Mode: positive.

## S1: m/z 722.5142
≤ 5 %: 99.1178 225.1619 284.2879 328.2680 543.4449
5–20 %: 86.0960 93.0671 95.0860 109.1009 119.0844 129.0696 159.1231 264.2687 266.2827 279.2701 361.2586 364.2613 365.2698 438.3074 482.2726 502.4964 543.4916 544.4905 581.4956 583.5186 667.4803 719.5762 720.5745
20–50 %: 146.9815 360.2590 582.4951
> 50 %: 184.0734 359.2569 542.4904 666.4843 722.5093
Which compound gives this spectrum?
Composition C41H73NO7P+; not identified further. Class: Glycerophospholipids. Confidence 0.99. It comes off at 10.9 min.
Assigned peaks: 86.0960 C5H12N+; 95.0860 C7H11+; 109.1009 C8H13+; 119.0844 C9H11+; 129.0696 C10H9+; 184.0734 C5H15NO4P+; 264.2687 C18H34N+; 266.2827 C18H36N+; 359.2569 C23H35O3+; 502.4964 C34H64NO+; 542.4904 C36H64NO2+; 582.4951 C35H69NO3P+; 666.4843 C38H69NO6P+; 722.5093 C41H73NO7P+ precursor

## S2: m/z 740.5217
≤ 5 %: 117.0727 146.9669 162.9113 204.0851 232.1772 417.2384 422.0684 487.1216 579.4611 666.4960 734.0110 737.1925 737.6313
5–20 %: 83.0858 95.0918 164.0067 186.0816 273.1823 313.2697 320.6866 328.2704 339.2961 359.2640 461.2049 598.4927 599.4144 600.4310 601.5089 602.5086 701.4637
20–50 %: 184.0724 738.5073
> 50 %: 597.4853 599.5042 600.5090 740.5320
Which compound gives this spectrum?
Composition C41H75NO8P+; not identified further. Class: Glycerophospholipids. Confidence 0.99. It comes off at 10.9 min.
Assigned peaks: 83.0858 C6H11+; 184.0724 C5H15NO4P+; 204.0851 C8H14NO5+; 273.1823 C18H25O2+; 417.2384 C21H38O6P+; 598.4927 C35H69NO4P+; 599.5042 C39H67O4+; 600.5090 C35H71NO4P+

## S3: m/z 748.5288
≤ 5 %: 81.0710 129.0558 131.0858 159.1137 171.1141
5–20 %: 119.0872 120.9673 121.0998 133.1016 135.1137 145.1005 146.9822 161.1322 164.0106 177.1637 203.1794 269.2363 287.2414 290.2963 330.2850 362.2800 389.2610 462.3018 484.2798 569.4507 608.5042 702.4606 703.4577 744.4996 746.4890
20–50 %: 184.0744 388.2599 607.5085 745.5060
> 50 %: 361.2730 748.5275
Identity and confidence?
Composition C43H75NO7P+; not identified further. Class: Glycerophospholipids. Confidence 1.00. It comes off at 11.0 min.
Assigned peaks: 120.9673 C2H2O4P+; 121.0998 C9H13+; 131.0858 C10H11+; 133.1016 C10H13+; 145.1005 C11H13+; 161.1322 C12H17+; 164.0106 C4H7NO4P+; 177.1637 C13H21+; 184.0744 C12H10NO+; 203.1794 C15H23+; 361.2730 C23H37O3+; 362.2800 C19H41NO3P+; 484.2798 C25H43NO6P+; 607.5085 C41H67O3+; 608.5042 C40H66NO3+; 702.4606 C41H67O7P+•; 748.5275 C43H75NO7P+ precursor

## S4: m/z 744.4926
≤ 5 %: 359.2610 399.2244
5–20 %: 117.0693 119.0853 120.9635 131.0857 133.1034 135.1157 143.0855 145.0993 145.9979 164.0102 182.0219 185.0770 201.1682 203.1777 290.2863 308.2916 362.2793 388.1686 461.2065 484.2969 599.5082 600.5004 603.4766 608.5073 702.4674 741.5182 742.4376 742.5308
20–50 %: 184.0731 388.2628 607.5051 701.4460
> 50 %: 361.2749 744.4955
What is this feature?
Composition C41H72NNaO7P+; not identified further. Class: Glycerophospholipids. Another ion of the same compound would help confirm this. Confidence 0.91. It comes off at 11.0 min.
Assigned peaks: 117.0693 C9H9+; 119.0853 C9H11+; 131.0857 C10H11+; 135.1157 C10H15+; 143.0855 C11H11+; 145.9979 C2H6NNaO3P+; 203.1777 C15H23+; 461.2065 C23H35NaO6P+; 607.5051 C39H68NaO3+; 701.4460 C39H67NaO7P+; 744.4955 C41H72NNaO7P+ precursor

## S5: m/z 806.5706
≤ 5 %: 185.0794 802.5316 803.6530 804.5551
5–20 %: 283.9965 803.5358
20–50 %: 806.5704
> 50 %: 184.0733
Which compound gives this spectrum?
Level 3: PC 38:6 | C46H80NO8P | [M+H]+. It comes off at 11.1 min.
Assigned peaks: 184.0733 C5H15NO4P+; 806.5704 C46H81NO8P+ precursor

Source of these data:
Species: Mus musculus
MS platform: Bruker impact HD (Q-TOF)
This injection: time: embryonic day 15.5
Data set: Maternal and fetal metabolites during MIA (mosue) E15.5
Keywords: pregnancy, microbiome, fetomaternal, E15.5
